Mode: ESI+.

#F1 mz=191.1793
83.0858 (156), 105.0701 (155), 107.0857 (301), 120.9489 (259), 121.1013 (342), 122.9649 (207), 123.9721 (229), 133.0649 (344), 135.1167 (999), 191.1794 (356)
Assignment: The ion is C14H23+. Estimated probability 0.98. Retention 8.5 min.
Fragment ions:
- 191.1794 C14H23+ (precursor)
- 135.1167 C10H15+ loss of C4H8
- 121.1013 C9H13+ loss of C5H10
- 107.0857 C8H11+ loss of C6H12
- 105.0701 C8H9+ loss of C6H14
- 83.0858 C6H11+

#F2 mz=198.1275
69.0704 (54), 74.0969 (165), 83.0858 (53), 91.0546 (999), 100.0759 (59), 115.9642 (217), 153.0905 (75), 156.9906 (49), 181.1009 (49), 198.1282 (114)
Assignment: The ion is C14H16N+. Estimated probability 1.00. Retention 8.5 min.
Fragment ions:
- 198.1282 C14H16N+ (precursor)
- 181.1009 C14H13+ loss of NH3
- 91.0546 C7H7+
- 83.0858 C6H11+
- 69.0704 C5H9+

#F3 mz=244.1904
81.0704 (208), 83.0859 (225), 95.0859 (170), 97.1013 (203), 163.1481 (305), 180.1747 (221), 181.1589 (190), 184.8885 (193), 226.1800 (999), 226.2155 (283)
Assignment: Likely formula C13H25NO3 ([M+H]+, ion C13H26NO3+). Class: Fatty Acyls. Estimated probability 0.94. Retention 8.5 min.
Possible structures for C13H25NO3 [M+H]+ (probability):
- 13-amino-13-oxotridecanoic acid, NC(=O)CCCCCCCCCCCC(=O)O (in silico), p=21%
- something else, p=79%
Fragment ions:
- 226.1800 C13H24NO2+ loss of H2O
- 181.1589 C12H21O+ loss of CH5NO2
- 180.1747 C12H22N+ loss of CH2O2 + H2O
- 163.1481 C12H19+ loss of CH7NO3
- 97.1013 C7H13+
- 95.0859 C7H11+
- 83.0859 C6H11+
- 81.0704 C6H9+

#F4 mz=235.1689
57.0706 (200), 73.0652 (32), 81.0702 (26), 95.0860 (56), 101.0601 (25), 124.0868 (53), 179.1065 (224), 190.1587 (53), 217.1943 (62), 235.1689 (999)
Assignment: Likely formula C15H22O2 ([M+H]+, ion C15H23O2+). Estimated probability 0.93. Retention 8.5 min.
Possible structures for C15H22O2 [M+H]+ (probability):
- 3,5-Ditert-butyl-4-hydroxybenzaldehyde, CC(C)(C)c1cc(C=O)cc(C(C)(C)C)c1O, p=15%
- 3,5-Di-tert-butylbenzoic acid, CC(C)(C)c1cc(C(=O)O)cc(C(C)(C)C)c1, p=4%
- something else, p=81%
Fragment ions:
- 235.1689 C15H23O2+ (precursor)
- 179.1065 C11H15O2+ loss of C4H8
- 101.0601 C5H9O2+
- 95.0860 C7H11+
- 81.0702 C6H9+
- 73.0652 C4H9O+
- 57.0706 C4H9+

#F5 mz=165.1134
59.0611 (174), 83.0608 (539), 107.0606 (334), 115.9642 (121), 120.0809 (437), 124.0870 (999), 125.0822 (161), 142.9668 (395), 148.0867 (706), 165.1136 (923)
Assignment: The ion is C8H13N4+. Estimated probability 1.00. Retention 8.5 min.
Fragment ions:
- 165.1136 C8H13N4+ (precursor)
- 148.0867 C8H10N3+ loss of NH3
- 125.0822 C5H9N4+ loss of C3H4
- 124.0870 C6H10N3+ loss of C2H3N
- 107.0606 C6H7N2+ loss of C2H6N2
- 83.0608 C4H7N2+ loss of C4H6N2
- 59.0611 C2H7N2+

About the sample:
Acquired on: Q Exactive
Preparation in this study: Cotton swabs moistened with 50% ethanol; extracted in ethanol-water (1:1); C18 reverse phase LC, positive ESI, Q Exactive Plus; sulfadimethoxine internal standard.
Method: C18 positive ESI Q Exactive Plus
Run type: standard
Title: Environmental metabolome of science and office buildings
